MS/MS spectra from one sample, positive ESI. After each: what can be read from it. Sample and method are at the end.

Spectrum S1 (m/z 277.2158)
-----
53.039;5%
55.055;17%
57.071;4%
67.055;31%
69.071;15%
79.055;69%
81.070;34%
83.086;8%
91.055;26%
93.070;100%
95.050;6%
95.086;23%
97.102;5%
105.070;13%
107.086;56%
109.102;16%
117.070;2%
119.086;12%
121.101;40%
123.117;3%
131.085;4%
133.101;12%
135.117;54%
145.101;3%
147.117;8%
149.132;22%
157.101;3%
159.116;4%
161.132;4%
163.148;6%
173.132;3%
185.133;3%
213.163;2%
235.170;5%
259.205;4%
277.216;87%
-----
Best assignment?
Lipid FA 18:3;O (C18H30O3, [M+H-H2O]+), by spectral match. The places of the oxygens and of any double bond are not determined. CE 27.5.
Peaks: m/z 55.055 C4H7+; m/z 57.071 C4H9+; m/z 67.055 C5H7+; m/z 69.071 C5H9+; m/z 79.055 C6H7+; m/z 81.070 C6H9+; m/z 83.086 C6H11+; m/z 91.055 C7H7+; m/z 93.070 C7H9+; m/z 95.050 C6H7O+; m/z 95.086 C7H11+; m/z 97.102 C7H13+; m/z 105.070 C8H9+; m/z 107.086 C8H11+; m/z 109.102 C8H13+; m/z 117.070 C9H9+; m/z 119.086 C9H11+; m/z 121.101 C9H13+; m/z 123.117 C9H15+; m/z 131.085 C10H11+; m/z 133.101 C10H13+; m/z 135.117 C10H15+; m/z 145.101 C11H13+; m/z 147.117 C11H15+; m/z 149.132 C11H17+; m/z 159.116 C12H15+; m/z 161.132 C12H17+; m/z 163.148 C12H19+; m/z 235.170 C15H23O2+; m/z 259.205 C18H27O+; m/z 277.216 C18H29O2+ precursor

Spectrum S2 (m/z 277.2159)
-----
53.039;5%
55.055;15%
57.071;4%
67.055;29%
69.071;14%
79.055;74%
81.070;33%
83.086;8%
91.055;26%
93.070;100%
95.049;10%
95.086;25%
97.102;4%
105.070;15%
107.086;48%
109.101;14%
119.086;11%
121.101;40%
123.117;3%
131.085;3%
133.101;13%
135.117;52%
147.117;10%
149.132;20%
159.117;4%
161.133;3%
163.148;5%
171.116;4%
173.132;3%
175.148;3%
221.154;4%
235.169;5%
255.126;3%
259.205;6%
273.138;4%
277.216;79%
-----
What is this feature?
Composition C18H29O2+; not identified further. CE 27.5.
Peaks: m/z 53.039 C4H5+; m/z 55.055 C4H7+; m/z 57.071 C4H9+; m/z 67.055 C5H7+; m/z 69.071 C5H9+; m/z 79.055 C6H7+; m/z 81.070 C6H9+; m/z 83.086 C6H11+; m/z 91.055 C7H7+; m/z 93.070 C7H9+; m/z 95.049 C6H7O+; m/z 95.086 C7H11+; m/z 97.102 C7H13+; m/z 105.070 C8H9+; m/z 107.086 C8H11+; m/z 109.101 C8H13+; m/z 119.086 C9H11+; m/z 121.101 C9H13+; m/z 133.101 C10H13+; m/z 135.117 C10H15+; m/z 147.117 C11H15+; m/z 149.132 C11H17+; m/z 163.148 C12H19+; m/z 221.154 C14H21O2+; m/z 235.169 C15H23O2+; m/z 277.216 C18H29O2+ precursor

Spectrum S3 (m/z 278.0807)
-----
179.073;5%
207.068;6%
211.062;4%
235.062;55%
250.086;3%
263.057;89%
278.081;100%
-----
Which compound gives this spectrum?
Likely formula C17H11NO3 ([M+H]+, ion C17H12NO3+). CE 27.5.
Ranked candidates for C17H11NO3 [M+H]+: 7-Oxodehydroasimilobine, COc1c(O)cc2ccnc3c2c1-c1ccccc1C3=O 0.32; none of these 0.68
Peaks: m/z 235.062 C15H9NO2+•; m/z 263.057 C16H9NO3+•; m/z 278.081 C17H12NO3+ precursor

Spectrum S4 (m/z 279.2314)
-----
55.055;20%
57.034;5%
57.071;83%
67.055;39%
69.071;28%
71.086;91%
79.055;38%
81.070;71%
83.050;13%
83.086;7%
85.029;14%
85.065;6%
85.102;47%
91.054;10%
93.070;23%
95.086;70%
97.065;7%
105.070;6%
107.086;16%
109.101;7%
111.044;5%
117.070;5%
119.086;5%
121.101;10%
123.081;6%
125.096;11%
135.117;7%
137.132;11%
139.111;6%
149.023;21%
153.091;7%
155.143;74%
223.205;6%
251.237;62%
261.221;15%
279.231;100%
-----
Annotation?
Composition C18H31O2+; not identified further. CE 27.5.
Peaks: m/z 55.055 C4H7+; m/z 57.034 C3H5O+; m/z 57.071 C4H9+; m/z 67.055 C5H7+; m/z 69.071 C5H9+; m/z 71.086 C5H11+; m/z 79.055 C6H7+; m/z 81.070 C6H9+; m/z 83.050 C5H7O+; m/z 83.086 C6H11+; m/z 85.029 C4H5O2+; m/z 85.065 C5H9O+; m/z 85.102 C6H13+; m/z 91.054 C7H7+; m/z 93.070 C7H9+; m/z 95.086 C7H11+; m/z 97.065 C6H9O+; m/z 105.070 C8H9+; m/z 107.086 C8H11+; m/z 109.101 C8H13+; m/z 111.044 C6H7O2+; m/z 117.070 C9H9+; m/z 119.086 C9H11+; m/z 121.101 C9H13+; m/z 123.081 C8H11O+; m/z 125.096 C8H13O+; m/z 135.117 C10H15+; m/z 137.132 C10H17+; m/z 139.111 C9H15O+; m/z 153.091 C9H13O2+; m/z 155.143 C10H19O+; m/z 223.205 C15H27O+; m/z 251.237 C17H31O+; m/z 261.221 C18H29O+; m/z 279.231 C18H31O2+ precursor

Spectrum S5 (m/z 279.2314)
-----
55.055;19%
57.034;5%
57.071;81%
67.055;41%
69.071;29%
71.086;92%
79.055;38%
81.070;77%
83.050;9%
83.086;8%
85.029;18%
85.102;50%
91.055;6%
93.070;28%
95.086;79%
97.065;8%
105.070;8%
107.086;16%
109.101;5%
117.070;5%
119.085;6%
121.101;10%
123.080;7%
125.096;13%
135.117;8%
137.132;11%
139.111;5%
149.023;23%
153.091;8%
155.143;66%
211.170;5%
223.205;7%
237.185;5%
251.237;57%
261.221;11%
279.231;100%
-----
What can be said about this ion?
Composition C18H31O2+; not identified further. CE 27.5.
Peaks: m/z 55.055 C4H7+; m/z 57.034 C3H5O+; m/z 57.071 C4H9+; m/z 67.055 C5H7+; m/z 69.071 C5H9+; m/z 71.086 C5H11+; m/z 79.055 C6H7+; m/z 81.070 C6H9+; m/z 83.050 C5H7O+; m/z 83.086 C6H11+; m/z 85.029 C4H5O2+; m/z 85.102 C6H13+; m/z 91.055 C7H7+; m/z 93.070 C7H9+; m/z 95.086 C7H11+; m/z 97.065 C6H9O+; m/z 105.070 C8H9+; m/z 107.086 C8H11+; m/z 109.101 C8H13+; m/z 117.070 C9H9+; m/z 119.085 C9H11+; m/z 121.101 C9H13+; m/z 123.080 C8H11O+; m/z 125.096 C8H13O+; m/z 135.117 C10H15+; m/z 137.132 C10H17+; m/z 139.111 C9H15O+; m/z 153.091 C9H13O2+; m/z 155.143 C10H19O+; m/z 211.170 C13H23O2+; m/z 223.205 C15H27O+; m/z 237.185 C15H25O2+; m/z 251.237 C17H31O+; m/z 261.221 C18H29O+; m/z 279.231 C18H31O2+ precursor

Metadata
Organism listed for the study: Houttuynia cordata
Instrument: Q Exactive
Dataset: Reference metabolome of Houttuynia cordata, several tissues, redundant spectra removed
